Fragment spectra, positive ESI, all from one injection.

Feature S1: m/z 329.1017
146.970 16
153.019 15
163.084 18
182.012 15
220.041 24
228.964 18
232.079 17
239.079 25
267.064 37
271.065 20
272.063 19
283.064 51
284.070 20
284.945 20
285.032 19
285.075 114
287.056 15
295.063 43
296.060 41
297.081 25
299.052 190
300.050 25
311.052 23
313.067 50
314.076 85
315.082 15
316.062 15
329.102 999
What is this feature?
Ion C18H17O6+, likely [M+H]+ of C18H16O6; structure open. Likely class: Flavonoids. (p = 0.93). tR 244 s.
Ranked candidates for C18H16O6 [M+H]+: 0.05 7-Hydroxy-2',4',5'-trimethoxyisoflavone, COc1cc(OC)c(-c2coc3cc(O)ccc3c2=O)cc1OC | 0.05 4'-Hydroxy-5,6,7-trimethoxyflavone, COc1cc2oc(-c3ccc(O)cc3)cc(=O)c2c(OC)c1OC | 0.04 2-(2-hydroxyphenyl)-5,6,7-trimethoxychromen-4-one, COc1cc2oc(-c3ccccc3O)cc(=O)c2c(OC)c1OC | 0.86 none of these
Assigned peaks: 329.102 C18H17O6+ precursor | 313.067 C17H13O6+ (loss of CH4) | 299.052 C16H11O6+ (loss of C2H6) | 287.056 C15H11O6+ (loss of C3H6) | 285.075 C16H13O5+ (loss of C2H4O) | 267.064 C16H11O4+ (loss of C2H6O2)

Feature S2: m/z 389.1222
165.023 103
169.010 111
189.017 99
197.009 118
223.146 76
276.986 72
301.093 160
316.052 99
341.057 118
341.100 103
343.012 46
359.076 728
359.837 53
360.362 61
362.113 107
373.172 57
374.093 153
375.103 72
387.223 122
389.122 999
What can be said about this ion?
Ion C20H21O8+, likely [M+H]+ of C20H20O8; structure open. Likely class: Flavonoids. (p = 0.93). tR 262 s.
Assigned peaks: 389.122 C20H21O8+ precursor | 359.076 C18H15O8+ (loss of C2H6) | 341.100 C19H17O6+ (loss of CH4O2) | 301.093 C13H17O8+ (loss of C7H4)

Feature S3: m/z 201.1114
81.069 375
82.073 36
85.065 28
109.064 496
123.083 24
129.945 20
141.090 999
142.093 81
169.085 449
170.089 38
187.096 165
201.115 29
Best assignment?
Ion C10H17O4+, likely [M+H]+ of C10H16O4; structure open. (p = 0.98). tR 272 s.
Ranked candidates for C10H16O4 [M+H]+: 0.21 dimethyl cyclohexanedicarboxylate, COC(=O)C1CCC(C(=O)OC)CC1 | 0.08 dimethyl cyclohexane-1,1-dicarboxylate, COC(=O)C1(C(=O)OC)CCCCC1 | 0.04 dimethyl (1R,2R)-cyclohexane-1,2-dicarboxylate, COC(=O)C1CCCCC1C(=O)OC | 0.04 dimethyl 3-methylcyclopentane-1,1-dicarboxylate, COC(=O)C1(C(=O)OC)CCC(C)C1 | 0.63 none of these
Assigned peaks: 187.096 C9H15O4+ (loss of CH2) | 169.085 C9H13O3+ (loss of CH4O) | 141.090 C8H13O2+ (loss of C2H4O2) | 109.064 C7H9O+ (loss of C3H8O3) | 81.069 C6H9+

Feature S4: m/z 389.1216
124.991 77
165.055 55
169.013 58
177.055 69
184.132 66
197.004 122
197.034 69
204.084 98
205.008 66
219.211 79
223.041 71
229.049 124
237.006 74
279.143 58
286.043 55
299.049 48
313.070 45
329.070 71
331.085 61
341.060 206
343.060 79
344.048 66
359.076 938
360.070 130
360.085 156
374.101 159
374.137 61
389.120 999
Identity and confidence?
Ion C20H21O8+, likely [M+H]+ of C20H20O8; structure open. Likely class: Flavonoids. (p = 0.94). tR 264 s.
Ranked candidates for C20H20O8 [M+H]+: 0.20 UNII-8YB4C23QVN, COc1ccc(-c2cc(=O)c3c(OC)c(OC)c(O)c(OC)c3o2)cc1OC | 0.07 5-Demethylnobiletin, COc1ccc(-c2cc(=O)c3c(O)c(OC)c(OC)c(OC)c3o2)cc1OC | 0.73 none of these
Assigned peaks: 389.120 C20H21O8+ precursor | 359.076 C18H15O8+ (loss of C2H6) | 313.070 C17H13O6+ (loss of C3H8O2) | 229.049 C13H9O4+ | 177.055 C10H9O3+ | 169.013 C7H5O5+ | 165.055 C9H9O3+

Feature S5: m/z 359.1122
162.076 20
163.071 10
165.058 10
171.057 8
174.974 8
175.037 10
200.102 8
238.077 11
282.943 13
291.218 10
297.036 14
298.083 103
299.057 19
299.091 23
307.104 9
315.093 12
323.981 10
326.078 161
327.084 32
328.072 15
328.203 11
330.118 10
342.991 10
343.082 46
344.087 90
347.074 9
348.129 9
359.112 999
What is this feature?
Ion C19H19O7+, likely [M+H]+ of C19H18O7; structure open. Likely class: Flavonoids. (p = 0.90). tR 239 s.
Ranked candidates for C19H18O7 [M+H]+: 0.25 COc1cc(OC)c2c(=O)c(O)c(-c3ccc(OC)c(OC)c3)oc2c1 | 0.14 COc1cc(OC)c2c(=O)c(O)c(-c3cccc(OC)c3OC)oc2c1 | 0.08 COc1cc(OC)cc(-c2oc3cc(OC)cc(OC)c3c(=O)c2O)c1 | 0.06 COc1cc(OC)c2oc(-c3ccc(OC)c(OC)c3)c(O)c(=O)c2c1 | 0.03 3-hydroxy-7-methoxy-2-(2,4,5-trimethoxyphenyl)chromen-4-one, COc1ccc2c(=O)c(O)c(-c3cc(OC)c(OC)cc3OC)oc2c1 | 0.44 none of these
Assigned peaks: 359.112 C19H19O7+ precursor | 343.082 C18H15O7+ (loss of CH4) | 299.091 C17H15O5+ (loss of C2H4O2) | 299.057 C16H11O6+ (loss of C3H8O) | 297.036 C16H9O6+ (loss of C3H10O)

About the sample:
Source: Citrus sinensis
MS platform: maXis 4G
Extract: ethanol
Strain: Valencia orange
Material: leaf
Dataset: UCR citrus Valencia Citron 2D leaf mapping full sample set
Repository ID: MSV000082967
